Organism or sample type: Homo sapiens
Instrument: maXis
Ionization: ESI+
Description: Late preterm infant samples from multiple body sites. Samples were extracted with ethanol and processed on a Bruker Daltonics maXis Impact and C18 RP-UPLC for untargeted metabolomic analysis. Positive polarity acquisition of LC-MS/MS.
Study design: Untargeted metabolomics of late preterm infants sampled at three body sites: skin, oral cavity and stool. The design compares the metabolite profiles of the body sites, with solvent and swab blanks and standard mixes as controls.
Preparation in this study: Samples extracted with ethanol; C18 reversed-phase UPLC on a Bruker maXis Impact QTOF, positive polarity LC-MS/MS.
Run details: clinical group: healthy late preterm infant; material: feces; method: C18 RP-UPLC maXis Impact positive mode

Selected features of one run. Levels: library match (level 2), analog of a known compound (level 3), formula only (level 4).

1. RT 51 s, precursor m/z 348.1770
High, >50%:
86.098 [C5H12N+] / 201.124 [C9H17N2O3+]
Mid, 15-50%:
155.119 [C8H15N2O+]
Low, <15%:
74.025 [C2H4NO2+] / 74.061 / 84.044 / 87.102 / 105.034 [C7H5O+] / 116.038 / 120.068 / 126.056 [C6H8NO2+] / 130.054 / 132.105 / 138.060 / 142.086 / 167.029 / 183.094 / 183.115 [C9H15N2O2+] / 184.096 / 188.104 / 202.127 / 215.141 [C10H19N2O3+] / 229.121 [C10H17N2O4+] / 233.150 [C10H21N2O4+] / 241.040 / 243.059 / 260.083 / 285.060
-> C14H26N3O7+; most likely C14H25N3O7 as [M+H]+. No structure assigned. Estimated probability 0.97.
Candidates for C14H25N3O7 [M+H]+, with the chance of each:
Asp-Leu-Thr, CC(C)CC(NC(=O)C(N)CC(=O)O)C(=O)NC(C(=O)O)C(C)O 19%
Asp-Ile-Thr, CCC(C)C(NC(=O)C(N)CC(=O)O)C(=O)NC(C(=O)O)C(C)O 13%
something else 68%

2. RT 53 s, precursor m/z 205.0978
High, >50%:
118.066 [C8H8N+ (*c1c[nH]c2ccccc12)] / 146.061 [C9H8NO+ (loss of C2H5NO)]
Mid, 15-50%:
115.055 [C9H7+ (loss of C2H6N2O2)] / 130.066 [C9H8N+ indolylmethyl (quinolinium)] / 132.081 [C9H10N+ (*Cc1c[nH]c2ccccc12)] / 142.066 [C10H8N+ (loss of CH5NO2)] / 143.073 / 144.081 [C10H10N+ (loss of CH3NO2)] / 159.092 [C10H11N2+ tryptophan immonium] / 170.061 [C11H8NO+ (loss of H2O + NH3)] / 188.072 [C11H10NO2+ (loss of NH3)]
Low, <15%:
91.055 [C7H7+] / 116.059 / 117.059 / 119.068 / 131.072 / 144.047 / 145.084 / 147.064 / 155.061 / 160.077 / 171.064
-> Tryptophan, C11H12N2O2, [M+H]+, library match (level 2). SMILES NC(Cc1c[nH]c2ccccc12)C(=O)O. Compound class: Indoles and derivatives.

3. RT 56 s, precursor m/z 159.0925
High, >50%:
117.058 / 130.066 [C9H8N+ (loss of CH3N)] / 132.081 [C9H10N+ (loss of HCN)]
Mid, 15-50%:
115.054 [C9H7+ (loss of CH4N2)] / 142.065 [C10H8N+ (loss of NH3)]
Low, <15%:
90.046 / 91.052 / 95.049 / 105.071 [C8H9+ (loss of C2H2N2)] / 116.054 / 118.062 / 131.070 / 132.045 / 133.085 / 140.051 / 141.061 / 143.070 / 144.070 / 156.069 / 157.077 / 159.092 [C10H11N2+ precursor]
-> C10H11N2+; most likely C10H10N2 as [M+H]+. No structure assigned. Class: Indoles and derivatives. Estimated probability 0.94.
Candidates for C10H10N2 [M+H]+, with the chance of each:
1,2,3,4-tetrahydropyrrolo[2,3-b]indole, c1ccc2c3c([nH]c2c1)NCC3 39%
3-(aziridin-2-yl)-1H-indole, c1ccc2c(C3CN3)c[nH]c2c1 10%
2-(1H-indol-3-yl)ethanimine, N=CCc1c[nH]c2ccccc12 6%
something else 45%

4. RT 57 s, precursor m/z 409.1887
High, >50%:
188.071 [C11H10NO2+]
Mid, 15-50%:
146.061 [C9H8NO+] / 205.099 [C11H13N2O2+]
Low, <15%:
132.081 / 144.082 [C10H10N+] / 147.063 / 159.092 [C10H11N2+] / 189.074
-> Ion formula C22H25N4O4+; adduct and structure open. Class: Indoles and derivatives. Estimated probability 0.99.
Candidates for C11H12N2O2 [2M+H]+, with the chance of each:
Tryptophan, NC(Cc1c[nH]c2ccccc12)C(=O)O 30%
something else 70%

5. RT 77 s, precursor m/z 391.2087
High, >50%:
230.140 [C11H20NO4+]
Mid, 15-50%:
212.130 [C11H18NO3+] / 216.124 [C10H18NO4+] / 307.167 [C16H23N2O4+ (loss of CH8O4)] / 355.187 [C17H27N2O6+ (loss of 2 H2O)]
Low, <15%:
150.091 [C9H12NO+] / 163.079 / 164.105 / 196.135 [C11H18NO2+] / 198.113 [C10H16NO3+] / 230.114 / 231.143 / 233.081 / 242.099 / 248.150 [C11H22NO5+] / 308.173 / 309.183 [C16H25N2O4+ (loss of CH6O4)] / 357.200
-> C17H31N2O8+; most likely C17H30N2O8 as [M+H]+. No structure assigned. Class: Carboxylic acids and derivatives. Estimated probability 0.93.
Candidates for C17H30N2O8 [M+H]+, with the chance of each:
CC(C)CC(NCC(=O)C(O)C(O)C(O)CO)C(=O)N1CCCC1C(=O)O (in silico) 12%
CCC(C)C(NCC(=O)C(O)C(O)C(O)CO)C(=O)N1CCCC1C(=O)O (in silico) 4%
something else 84%

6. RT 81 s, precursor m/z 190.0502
High, >50%:
162.056 [C9H8NO2+ (loss of CO)]
Mid, 15-50%:
116.050 [C8H6N+ (loss of C2H2O3)] / 144.044
Low, <15%:
89.041 / 118.065 / 134.060 [C8H8NO+ (loss of C2O2)] / 142.065 / 162.088 / 163.056
-> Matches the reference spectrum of Kynurenic acid. Formula C10H7NO3, ion [M+H]+, structure O=C(O)c1cc(=O)c2ccccc2[nH]1. Ambiguous: 1-oxo-1,2-dihydroisoquinoline-3-carboxylic acid (O=C(O)c1cc2ccccc2c(=O)[nH]1) fits too. Belongs to Organoheterocyclic compounds > Quinolines and derivatives.

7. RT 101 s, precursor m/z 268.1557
High, >50%:
105.071 [C8H9+]
Mid, 15-50%:
134.098 [C9H12N+] / 250.145 [C14H20NO3+ (loss of H2O)]
Low, <15%:
84.081 [C5H10N+] / 105.038 / 106.075 / 131.003 / 146.097 [C10H12N+] / 176.105 / 179.005 / 197.009 / 215.026 / 232.138 / 251.150
-> C14H22NO4+; most likely C14H21NO4 as [M+H]+. No structure assigned. Estimated probability 0.93.
Candidates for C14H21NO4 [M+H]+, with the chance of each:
CC1OC(O)C(NCCc2ccccc2)C(O)C1O (in silico) 11%
2-methyl-6-(2-phenylethylamino)oxane-3,4,5-triol, CC1OC(NCCc2ccccc2)C(O)C(O)C1O 5%
something else 84%

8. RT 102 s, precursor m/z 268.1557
High, >50%:
105.071 [C8H9+] / 250.145 [C14H20NO3+ (loss of H2O)]
Low, <15%:
103.055 [C8H7+] / 105.038 / 106.072 / 132.080 / 134.096 [C9H12N+] / 135.100 / 144.082 / 176.109 [C11H14NO+ (loss of C3H8O3)] / 179.003 / 190.124 [C12H16NO+ (loss of C2H6O3)] / 197.013 / 215.025 / 232.132 / 251.150
-> C14H22NO4+; most likely C14H21NO4 as [M+H]+. No structure assigned. Estimated probability 0.93.
Candidates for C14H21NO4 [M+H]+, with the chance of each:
CC1OC(O)C(NCCc2ccccc2)C(O)C1O (in silico) 11%
2-methyl-6-(2-phenylethylamino)oxane-3,4,5-triol, CC1OC(NCCc2ccccc2)C(O)C(O)C1O 5%
something else 84%

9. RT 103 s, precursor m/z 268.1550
High, >50%:
105.070 [C8H9+]
Mid, 15-50%:
134.097 [C9H12N+] / 250.144 [C14H20NO3+ (loss of H2O)]
Low, <15%:
79.056 / 84.082 / 103.056 / 105.036 / 106.074 / 120.080 / 162.092 / 164.108 [C10H14NO+] / 176.110 / 190.122 [C12H16NO+ (loss of C2H6O3)] / 197.014 / 215.024 / 232.133 [C14H18NO2+ (loss of 2 H2O)] / 251.151
-> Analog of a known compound (OCC(O)C(O)CNCCc1ccccc1); mass difference +42.0106, +C2H2O. So [M+H]+ of C14H21NO4. The formula is firmer than the structure.

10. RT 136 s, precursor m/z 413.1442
High, >50%:
136.063 [C5H6N5+ protonated adenine] / 162.042 [C6H4N5O+]
Mid, 15-50%:
281.103
Low, <15%:
120.066 [C4H10NO3+ (*NC(C(=O)O)C(C)O)] / 137.066 / 149.060
-> [M+H]+, C15H20N6O8, CC(O)C(NC(=O)Nc1ncnc2c1ncn2C1OC(CO)C(O)C1O)C(=O)O, N6-Threonylcarbamoyladenosine [level 2]

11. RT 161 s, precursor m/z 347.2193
High, >50%:
170.119 [C9H16NO2+] / 188.130 [C9H18NO3+]
Mid, 15-50%:
128.108 [C7H14NO+] / 186.150 [C10H20NO2+]
Low, <15%:
86.097 / 105.036 / 114.055 [C5H8NO2+] / 128.074 / 129.111 / 171.122 / 174.113 / 187.148 / 189.131 / 287.195 / 347.220 [C16H31N2O6+ precursor]
-> C16H31N2O6+; most likely C16H30N2O6 as [M+H]+. No structure assigned. Class: Carboxylic acids and derivatives. Estimated probability 0.92.

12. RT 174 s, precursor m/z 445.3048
High, >50%:
199.182 [C11H23N2O+]
Mid, 15-50%:
86.098 [C5H12N+] / 219.136 [C9H19N2O4+] / 227.177 [C12H23N2O2+]
Low, <15%:
72.082 [C4H10N+] / 87.101 / 120.067 [C4H10NO3+] / 185.166 [C10H21N2O+] / 200.185 / 201.124 [C9H17N2O3+] / 213.161 [C11H21N2O2+] / 220.138 / 228.180 / 233.080 / 326.247
-> C21H41N4O6+; most likely C21H40N4O6 as [M+H]+. No structure assigned. Class: Polypeptides. Estimated probability 0.99.

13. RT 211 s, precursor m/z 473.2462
High, >50%:
146.065 [C6H12NOS+] / 217.102 / 245.097
Mid, 15-50%:
104.054 [C4H10NS+] / 116.072 [C5H10NO2+] / 174.060 [C7H12NO2S+]
Low, <15%:
86.097 [C5H12N+] / 87.102 / 98.063 / 132.046 / 143.083 [C6H11N2O2+] / 147.065 / 148.062 [C5H10NO4+] / 169.096 / 171.097 / 189.108 [C8H17N2OS+] / 199.090 [C9H15N2OS+] / 201.126 / 218.104 / 219.099 [C8H15N2O5+] / 227.088 / 229.157 [C11H21N2O3+] / 246.101 / 247.094 [C9H15N2O6+] / 261.111 / 299.138 / 330.184 / 358.182 [C16H28N3O4S+]
-> C21H37N4O6S+; most likely C21H36N4O6S as [M+H]+. No structure assigned. Estimated probability 0.97.
Candidates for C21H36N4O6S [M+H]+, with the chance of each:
CCC(C)C(NC(=O)C(C)NC(=O)C(CCSC)NC(C)=O)C(=O)N1CCCC1C(=O)O (in silico) 9%
CSCCC(NC(C)=O)C(=O)NC(C)C(=O)NC(CC(C)C)C(=O)N1CCCC1C(=O)O (in silico) 5%
something else 86%

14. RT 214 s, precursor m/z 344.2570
High, >50%:
86.098 [C5H12N+] / 105.035 [C7H5O+] / 163.077 [C10H11O2+]
Mid, 15-50%:
184.135 [C10H18NO2+] / 199.182 [C11H23N2O+]
Low, <15%:
87.102 / 106.037 / 121.067 / 164.080 / 181.050 / 185.136 / 231.173 [C11H23N2O3+]
-> C17H34N3O4+; most likely C17H33N3O4 as [M+H]+. No structure assigned. Estimated probability 0.99.
Candidates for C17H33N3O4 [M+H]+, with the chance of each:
Leu-Leu-Val, CC(C)CC(N)C(=O)NC(CC(C)C)C(=O)NC(C(=O)O)C(C)C 6%
Ile-Leu-Val, CCC(C)C(N)C(=O)NC(CC(C)C)C(=O)NC(C(=O)O)C(C)C 3%
Leu-Ile-Val, CCC(C)C(NC(=O)C(N)CC(C)C)C(=O)NC(C(=O)O)C(C)C 3%
something else 88%

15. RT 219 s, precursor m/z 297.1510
High, >50%:
211.076 [C14H11O2+ (loss of C5H10O)] / 237.093 [C16H13O2+ (loss of C3H8O)]
Mid, 15-50%:
183.082 [C13H11O+] / 191.087 [C15H11+] / 195.082 [C14H11O+] / 199.076 [C13H11O2+ (loss of C6H10O)] / 209.097 [C15H13O+ (loss of C4H8O2)] / 212.081 / 219.080 [C16H11O+ (loss of C3H10O2)] / 221.099 [C16H13O+ (loss of C3H8O2)] / 223.077 [C15H11O2+ (loss of C4H10O)] / 223.114 [C16H15O+ (loss of C3H6O2)] / 233.098 [C17H13O+ (loss of C2H8O2)] / 238.098 / 261.129 [C19H17O+ (loss of 2 H2O)] / 279.140 [C19H19O2+ (loss of H2O)]
Low, <15%:
165.073 / 181.069 / 205.066 / 205.103 [C16H13+ (loss of C3H8O3)] / 210.068 / 225.095 / 233.134 [C18H17+ (loss of CH2O2 + H2O)] / 236.086 / 243.118 [C19H15+ (loss of 3 H2O)] / 246.108 / 250.102 / 251.107 [C17H15O2+ (loss of C2H6O)]
-> Ion formula C19H21O3+; adduct and structure open. Estimated probability 1.00.

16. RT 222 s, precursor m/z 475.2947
High, >50%:
229.157 [C11H21N2O3+]
Mid, 15-50%:
120.082 [C8H10N+]
Low, <15%:
70.067 [C4H8N+] / 72.082 / 121.086 / 183.151 / 219.151 [C13H19N2O+] / 220.155 / 230.160 / 247.145 / 376.225 [C20H30N3O4+ (loss of C5H9NO)]
-> C25H39N4O5+; most likely C25H38N4O5 as [M+H]+. No structure assigned. Estimated probability 0.99.
Candidates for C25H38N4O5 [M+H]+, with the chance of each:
CCC(C)C(NC(=O)C1CCCN1C(=O)C(Cc1ccccc1)NC(=O)C(N)C(C)C)C(=O)O (in silico) 12%
CC(C)CC(NC(=O)C1CCCN1C(=O)C(Cc1ccccc1)NC(=O)C(N)C(C)C)C(=O)O (in silico) 5%
something else 83%

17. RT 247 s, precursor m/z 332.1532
High, >50%:
149.061 [C9H9O2+ (*CCOC(=O)c1ccccc1)]
Mid, 15-50%:
105.035 [C7H5O+ benzoyl]
Low, <15%:
150.065
-> [M+NH4]+ of C18H18O5: Diethylene glycol dibenzoate, O=C(OCCOCCOC(=O)c1ccccc1)c1ccccc1. Estimated probability 0.97.
Candidates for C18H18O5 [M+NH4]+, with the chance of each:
Diethylene glycol dibenzoate, O=C(OCCOCCOC(=O)c1ccccc1)c1ccccc1 97%
something else 3%

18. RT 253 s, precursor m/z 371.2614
High, >50%:
145.103 [C11H13+] / 353.252 [C24H33O2+ (loss of H2O)]
Mid, 15-50%:
93.071 [C7H9+] / 119.087 [C9H11+] / 131.088 / 133.102 [C10H13+] / 143.087 [C11H11+] / 147.118 [C11H15+] / 155.087 [C12H11+] / 157.104 / 159.118 [C12H15+] / 171.118 [C13H15+] / 173.134 [C13H17+] / 183.120 / 185.134 [C14H17+] / 197.135 [C15H17+] / 211.152 / 223.150 [C17H19+] / 225.166 [C17H21+] / 237.162 / 245.157 [C16H21O2+] / 252.190 / 253.195 / 335.240 [C24H31O+ (loss of 2 H2O)] / 354.257 / 371.264 [C24H35O3+ precursor]
Low, <15%:
105.072 [C8H9+] / 209.132
-> Ion formula C24H35O3+; adduct and structure open. Class: Steroids and steroid derivatives. Estimated probability 0.99.

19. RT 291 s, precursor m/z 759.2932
High, >50%:
583.260 [C33H35N4O6+]
Mid, 15-50%:
297.126 [C17H17N2O3+] / 584.264 / 759.293 [C39H43N4O12+ precursor]
Low, <15%:
298.129 / 299.141 [C17H19N2O3+] / 473.162 / 585.267 / 741.286 / 742.287
-> C39H43N4O12+; most likely C39H42N4O12 as [M+H]+. No structure assigned. Class: Tetrapyrroles and derivatives. Estimated probability 0.96.

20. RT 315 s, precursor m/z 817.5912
High, >50%:
355.267 [C24H35O2+] / 373.278 [C24H37O3+]
Mid, 15-50%:
356.271 / 374.282
Low, <15%:
245.156 / 337.257 / 357.274 / 375.282
-> Ion formula C48H81O10+; adduct and structure open. Estimated probability 1.00.
Candidates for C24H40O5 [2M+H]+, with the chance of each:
cholic acid, CC(CCC(=O)O)C1CCC2C3C(O)CC4CC(O)CCC4(C)C3CC(O)C12C 30%
something else 70%
